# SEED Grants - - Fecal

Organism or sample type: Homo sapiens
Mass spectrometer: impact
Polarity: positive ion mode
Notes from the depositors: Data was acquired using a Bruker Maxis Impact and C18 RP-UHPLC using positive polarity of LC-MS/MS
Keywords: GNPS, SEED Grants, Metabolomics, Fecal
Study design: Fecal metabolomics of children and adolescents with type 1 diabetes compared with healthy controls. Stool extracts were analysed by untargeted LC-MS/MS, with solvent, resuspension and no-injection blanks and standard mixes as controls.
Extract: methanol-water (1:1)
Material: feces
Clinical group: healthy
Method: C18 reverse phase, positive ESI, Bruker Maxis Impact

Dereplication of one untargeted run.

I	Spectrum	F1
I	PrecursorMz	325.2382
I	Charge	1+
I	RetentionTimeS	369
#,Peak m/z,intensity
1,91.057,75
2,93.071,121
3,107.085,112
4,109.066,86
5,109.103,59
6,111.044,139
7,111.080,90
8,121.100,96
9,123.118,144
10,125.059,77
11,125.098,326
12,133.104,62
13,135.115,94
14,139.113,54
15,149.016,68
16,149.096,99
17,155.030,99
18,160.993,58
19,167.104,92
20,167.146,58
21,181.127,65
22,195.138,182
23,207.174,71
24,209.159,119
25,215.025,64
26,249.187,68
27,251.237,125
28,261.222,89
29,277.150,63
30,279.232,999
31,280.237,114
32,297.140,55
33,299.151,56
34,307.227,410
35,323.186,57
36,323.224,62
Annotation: Ion C19H33O4+, likely [M+H]+ of C19H32O4; structure open. Confidence 0.82.
Assigned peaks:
  93.071 = C7H9+
  107.085 = C8H11+
  109.066 = C7H9O+
  109.103 = C8H13+
  111.044 = C6H7O2+
  111.080 = C7H11O+
  123.118 = C9H15+
  125.098 = C8H13O+
  139.113 = C9H15O+
  149.096 = C10H13O+
  195.138 = C12H19O2+
  249.187 = C16H25O2+ (C3H8O2 lost)
  251.237 = C17H31O+ (C2H2O3 lost)
  261.222 = C18H29O+ (CH2O2 + H2O lost)
  279.232 = C18H31O2+ (CH2O2 lost)
  307.227 = C19H31O3+ (H2O lost)

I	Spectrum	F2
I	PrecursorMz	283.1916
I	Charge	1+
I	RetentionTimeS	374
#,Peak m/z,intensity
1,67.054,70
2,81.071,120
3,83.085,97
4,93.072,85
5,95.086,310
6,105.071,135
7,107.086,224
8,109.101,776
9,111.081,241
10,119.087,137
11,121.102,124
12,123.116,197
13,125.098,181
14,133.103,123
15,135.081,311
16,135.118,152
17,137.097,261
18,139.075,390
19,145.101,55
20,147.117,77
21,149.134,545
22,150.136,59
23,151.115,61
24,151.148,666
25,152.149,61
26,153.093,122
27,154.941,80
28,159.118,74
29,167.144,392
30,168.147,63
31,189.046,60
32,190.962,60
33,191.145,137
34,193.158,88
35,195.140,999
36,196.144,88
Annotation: Ion C16H27O4+, likely [M+H]+ of C16H26O4; structure open. Confidence 0.92.
Assigned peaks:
  67.054 = C5H7+
  81.071 = C6H9+
  95.086 = C7H11+
  105.071 = C8H9+
  107.086 = C8H11+
  109.101 = C8H13+
  111.081 = C7H11O+
  119.087 = C9H11+
  121.102 = C9H13+
  125.098 = C8H13O+
  135.081 = C9H11O+
  135.118 = C10H15+
  137.097 = C9H13O+
  139.075 = C8H11O2+
  145.101 = C11H13+
  147.117 = C11H15+
  149.134 = C11H17+
  151.148 = C11H19+
  153.093 = C9H13O2+
  167.144 = C11H19O+
  191.145 = C13H19O+ (C3H8O3 lost)
  195.140 = C12H19O2+ (C4H8O2 lost)

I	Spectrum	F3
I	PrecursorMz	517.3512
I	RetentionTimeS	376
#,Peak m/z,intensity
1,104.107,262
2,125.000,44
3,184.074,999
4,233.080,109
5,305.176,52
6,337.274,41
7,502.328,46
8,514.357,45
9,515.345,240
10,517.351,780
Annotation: No annotation.

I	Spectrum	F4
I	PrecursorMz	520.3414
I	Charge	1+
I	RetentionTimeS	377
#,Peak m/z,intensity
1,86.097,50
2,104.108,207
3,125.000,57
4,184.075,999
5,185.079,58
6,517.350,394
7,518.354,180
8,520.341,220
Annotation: [M+H]+ of LPC 18:2, C26H50NO7P (rule-based lipid annotation).
Assigned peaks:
  86.097 = C5H12N+
  104.108 = C5H14NO+
  125.000 = C2H6O4P+
  184.075 = C5H15NO4P+
  520.341 = precursor

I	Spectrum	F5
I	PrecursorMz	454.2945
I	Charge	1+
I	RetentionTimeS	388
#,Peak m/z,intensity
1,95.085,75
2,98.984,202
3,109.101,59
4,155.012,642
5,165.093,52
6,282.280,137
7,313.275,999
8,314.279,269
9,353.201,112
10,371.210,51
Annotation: lysophosphatidylethanolamine; LPE 16:0; C21H44NO7P; [M+H]+.
Assigned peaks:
  95.085 = C7H11+
  98.984 = H4O4P+
  109.101 = C8H13+
  155.012 = C3H8O5P+
  165.093 = C10H13O2+
  282.280 = C18H36NO+
  313.275 = C19H37O3+

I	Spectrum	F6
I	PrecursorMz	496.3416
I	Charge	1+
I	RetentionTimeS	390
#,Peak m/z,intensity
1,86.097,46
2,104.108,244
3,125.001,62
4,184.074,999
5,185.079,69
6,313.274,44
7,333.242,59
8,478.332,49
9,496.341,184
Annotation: Lipid: LPC 16:0 (C24H50NO7P, [M+H]+).
Assigned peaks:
  86.097 = C5H12N+
  104.108 = C5H14NO+
  125.001 = C2H6O4P+
  184.074 = C5H15NO4P+
  313.274 = C19H37O3+
  333.242 = C21H33O3+
  478.332 = C24H49NO6P+ (H2O lost)

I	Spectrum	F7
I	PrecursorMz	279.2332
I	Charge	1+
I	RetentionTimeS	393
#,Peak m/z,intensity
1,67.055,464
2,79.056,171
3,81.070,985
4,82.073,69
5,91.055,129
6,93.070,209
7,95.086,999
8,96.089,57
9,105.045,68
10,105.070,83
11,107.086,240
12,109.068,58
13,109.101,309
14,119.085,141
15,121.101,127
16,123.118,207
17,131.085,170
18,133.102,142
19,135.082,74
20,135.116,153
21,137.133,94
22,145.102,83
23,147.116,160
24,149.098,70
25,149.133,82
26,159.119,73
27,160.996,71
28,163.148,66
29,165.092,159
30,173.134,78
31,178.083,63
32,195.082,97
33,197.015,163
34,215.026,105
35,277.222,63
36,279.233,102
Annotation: Ion formula C18H31O2+; adduct and structure open. Class: Fatty Acyls. Confidence 1.00.
Assigned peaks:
  67.055 = C5H7+
  79.056 = C6H7+
  81.070 = C6H9+
  91.055 = C7H7+
  93.070 = C7H9+
  95.086 = C7H11+
  105.070 = C8H9+
  107.086 = C8H11+
  109.101 = C8H13+
  119.085 = C9H11+
  121.101 = C9H13+
  123.118 = C9H15+
  131.085 = C10H11+
  133.102 = C10H13+
  135.082 = C9H11O+
  137.133 = C10H17+
  145.102 = C11H13+
  149.133 = C11H17+
  163.148 = C12H19+
  165.092 = C10H13O2+
  279.233 = precursor

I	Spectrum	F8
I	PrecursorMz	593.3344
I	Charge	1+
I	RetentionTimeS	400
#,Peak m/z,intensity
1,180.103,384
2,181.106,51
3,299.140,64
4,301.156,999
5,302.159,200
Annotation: Ion formula C33H45N4O6+; adduct and structure open. Confidence 1.00.
Assigned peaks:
  180.103 = C10H14NO2+
  299.140 = C17H19N2O3+
  301.156 = C17H21N2O3+

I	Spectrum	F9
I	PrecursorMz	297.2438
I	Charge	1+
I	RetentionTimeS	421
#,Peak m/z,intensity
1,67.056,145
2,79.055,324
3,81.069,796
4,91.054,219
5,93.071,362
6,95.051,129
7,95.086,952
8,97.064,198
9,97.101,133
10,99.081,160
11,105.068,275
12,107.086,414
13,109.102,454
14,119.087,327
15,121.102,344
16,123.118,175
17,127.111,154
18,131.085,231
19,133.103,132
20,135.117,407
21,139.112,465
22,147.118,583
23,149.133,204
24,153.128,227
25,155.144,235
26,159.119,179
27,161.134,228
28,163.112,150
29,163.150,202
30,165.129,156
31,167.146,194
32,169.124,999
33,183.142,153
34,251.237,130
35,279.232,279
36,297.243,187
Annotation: Ion formula C18H33O3+; adduct and structure open. Confidence 1.00.
Assigned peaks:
  79.055 = C6H7+
  81.069 = C6H9+
  91.054 = C7H7+
  93.071 = C7H9+
  95.086 = C7H11+
  97.064 = C6H9O+
  97.101 = C7H13+
  99.081 = C6H11O+
  107.086 = C8H11+
  109.102 = C8H13+
  121.102 = C9H13+
  123.118 = C9H15+
  131.085 = C10H11+
  133.103 = C10H13+
  135.117 = C10H15+
  139.112 = C9H15O+
  147.118 = C11H15+
  149.133 = C11H17+
  153.128 = C10H17O+
  155.144 = C10H19O+
  159.119 = C12H15+
  161.134 = C12H17+
  163.112 = C11H15O+
  163.150 = C12H19+
  165.129 = C11H17O+
  169.124 = C10H17O2+
  251.237 = C17H31O+ (CH2O2 lost)
  279.232 = C18H31O2+ (H2O lost)
  297.243 = precursor

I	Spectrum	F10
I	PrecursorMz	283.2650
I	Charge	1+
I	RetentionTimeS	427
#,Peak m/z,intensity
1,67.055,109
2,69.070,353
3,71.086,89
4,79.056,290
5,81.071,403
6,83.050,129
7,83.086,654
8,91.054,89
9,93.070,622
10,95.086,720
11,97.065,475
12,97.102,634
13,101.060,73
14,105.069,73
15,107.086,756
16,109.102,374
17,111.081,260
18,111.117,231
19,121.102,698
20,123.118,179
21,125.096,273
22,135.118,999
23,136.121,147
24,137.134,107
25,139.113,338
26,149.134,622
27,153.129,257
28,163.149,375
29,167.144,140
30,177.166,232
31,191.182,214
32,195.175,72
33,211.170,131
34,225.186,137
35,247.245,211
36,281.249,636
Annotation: Ion formula C18H35O2+; adduct and structure open. Confidence 1.00.
Assigned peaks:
  67.055 = C5H7+
  69.070 = C5H9+
  71.086 = C5H11+
  79.056 = C6H7+
  81.071 = C6H9+
  83.050 = C5H7O+
  83.086 = C6H11+
  91.054 = C7H7+
  93.070 = C7H9+
  95.086 = C7H11+
  97.065 = C6H9O+
  97.102 = C7H13+
  101.060 = C5H9O2+
  107.086 = C8H11+
  109.102 = C8H13+
  111.081 = C7H11O+
  111.117 = C8H15+
  121.102 = C9H13+
  123.118 = C9H15+
  125.096 = C8H13O+
  135.118 = C10H15+
  137.134 = C10H17+
  139.113 = C9H15O+
  149.134 = C11H17+
  153.129 = C10H17O+
  167.144 = C11H19O+
  195.175 = C13H23O+ (C5H12O lost)
  211.170 = C13H23O2+ (C5H12 lost)
  225.186 = C14H25O2+ (C4H10 lost)
  247.245 = C18H31+ (2 H2O lost)

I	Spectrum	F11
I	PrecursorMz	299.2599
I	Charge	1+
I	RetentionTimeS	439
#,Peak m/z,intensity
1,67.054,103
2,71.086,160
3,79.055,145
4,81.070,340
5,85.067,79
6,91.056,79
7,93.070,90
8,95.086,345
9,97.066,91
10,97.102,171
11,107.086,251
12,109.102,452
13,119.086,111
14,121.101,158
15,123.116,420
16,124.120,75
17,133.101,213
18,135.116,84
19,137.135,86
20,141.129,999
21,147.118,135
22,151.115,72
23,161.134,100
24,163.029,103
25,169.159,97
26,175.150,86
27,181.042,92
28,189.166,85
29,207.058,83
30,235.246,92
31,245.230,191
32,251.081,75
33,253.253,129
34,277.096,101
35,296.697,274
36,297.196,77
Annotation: Ion formula C18H35O3+; adduct and structure open. Confidence 1.00.
Assigned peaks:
  67.054 = C5H7+
  71.086 = C5H11+
  79.055 = C6H7+
  81.070 = C6H9+
  91.056 = C7H7+
  93.070 = C7H9+
  95.086 = C7H11+
  97.066 = C6H9O+
  97.102 = C7H13+
  107.086 = C8H11+
  109.102 = C8H13+
  119.086 = C9H11+
  121.101 = C9H13+
  123.116 = C9H15+
  133.101 = C10H13+
  135.116 = C10H15+
  141.129 = C9H17O+
  147.118 = C11H15+
  161.134 = C12H17+
  169.159 = C11H21O+
  253.253 = C17H33O+ (CH2O2 lost)

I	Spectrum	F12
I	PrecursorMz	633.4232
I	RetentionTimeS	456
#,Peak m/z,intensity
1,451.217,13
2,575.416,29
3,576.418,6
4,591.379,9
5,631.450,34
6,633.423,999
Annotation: No confident match or formula.

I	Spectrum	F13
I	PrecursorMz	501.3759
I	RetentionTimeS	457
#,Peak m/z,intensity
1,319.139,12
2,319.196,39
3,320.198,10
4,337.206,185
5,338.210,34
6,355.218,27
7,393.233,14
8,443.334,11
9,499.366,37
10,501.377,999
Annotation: Unassigned.

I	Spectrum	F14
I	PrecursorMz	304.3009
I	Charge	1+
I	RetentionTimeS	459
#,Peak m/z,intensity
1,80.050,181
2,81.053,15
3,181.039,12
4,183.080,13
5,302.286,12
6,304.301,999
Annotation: Ion formula C21H38N+; adduct and structure open. Confidence 1.00.
Assigned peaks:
  80.050 = C5H6N+
  304.301 = precursor

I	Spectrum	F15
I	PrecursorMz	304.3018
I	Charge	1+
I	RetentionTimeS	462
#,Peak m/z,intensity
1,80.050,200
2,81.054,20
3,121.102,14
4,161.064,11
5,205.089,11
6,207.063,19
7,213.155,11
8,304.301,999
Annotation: Ion formula C21H38N+; adduct and structure open. Class: Pyridines and derivatives. Confidence 1.00.
Assigned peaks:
  80.050 = C5H6N+
  121.102 = C9H13+
  304.301 = precursor

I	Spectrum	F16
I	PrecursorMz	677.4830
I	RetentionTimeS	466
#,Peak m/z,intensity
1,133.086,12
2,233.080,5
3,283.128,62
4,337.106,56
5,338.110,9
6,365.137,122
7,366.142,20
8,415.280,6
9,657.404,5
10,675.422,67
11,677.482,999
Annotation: Unknown.

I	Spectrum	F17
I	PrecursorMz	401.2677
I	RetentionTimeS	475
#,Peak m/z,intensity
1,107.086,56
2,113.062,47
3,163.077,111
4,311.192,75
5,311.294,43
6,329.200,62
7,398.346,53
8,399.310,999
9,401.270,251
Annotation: Unknown.

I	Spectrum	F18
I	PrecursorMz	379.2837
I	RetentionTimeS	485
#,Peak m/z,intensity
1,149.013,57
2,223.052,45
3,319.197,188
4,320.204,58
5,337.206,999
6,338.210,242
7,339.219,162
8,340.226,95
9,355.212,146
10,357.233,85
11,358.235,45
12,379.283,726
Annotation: Not annotated.

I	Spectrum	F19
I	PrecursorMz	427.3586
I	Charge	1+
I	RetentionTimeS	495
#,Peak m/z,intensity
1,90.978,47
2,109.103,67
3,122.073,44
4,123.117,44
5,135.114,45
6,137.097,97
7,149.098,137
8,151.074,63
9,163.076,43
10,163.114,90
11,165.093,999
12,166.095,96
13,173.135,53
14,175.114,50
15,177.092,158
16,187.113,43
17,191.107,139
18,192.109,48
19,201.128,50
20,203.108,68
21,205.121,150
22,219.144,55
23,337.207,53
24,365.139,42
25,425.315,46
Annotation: Ion formula C29H47O2+; adduct and structure open. Class: Prenol lipids. Confidence 0.94.
Ranked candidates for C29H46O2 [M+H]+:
  CC(C)=CCCC(C)=CCCC(C)CCCC1(C)CCc2c(C)c(O)c(C)c(C)c2O1, p=48%
  not listed, p=52%
Assigned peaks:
  109.103 = C8H13+
  123.117 = C9H15+
  137.097 = C9H13O+
  149.098 = C10H13O+
  163.076 = C10H11O2+
  165.093 = C10H13O2+
  177.092 = C11H13O2+
  187.113 = C13H15O+
  191.107 = C12H15O2+
  201.128 = C14H17O+
  203.108 = C13H15O2+

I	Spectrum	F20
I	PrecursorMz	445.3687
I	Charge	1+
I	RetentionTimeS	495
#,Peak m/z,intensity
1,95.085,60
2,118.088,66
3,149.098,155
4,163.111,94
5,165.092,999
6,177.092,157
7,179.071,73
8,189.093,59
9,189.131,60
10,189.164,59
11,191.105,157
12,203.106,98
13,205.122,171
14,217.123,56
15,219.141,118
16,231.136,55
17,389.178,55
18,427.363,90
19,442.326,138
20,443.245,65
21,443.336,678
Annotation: Ion formula C29H49O3+; adduct and structure open. Class: Prenol lipids. Confidence 0.95.
Assigned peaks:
  95.085 = C7H11+
  165.092 = C10H13O2+
  177.092 = C11H13O2+
  179.071 = C10H11O3+
  189.093 = C12H13O2+
  189.164 = C14H21+
  205.122 = C13H17O2+
  217.123 = C14H17O2+
  219.141 = C14H19O2+
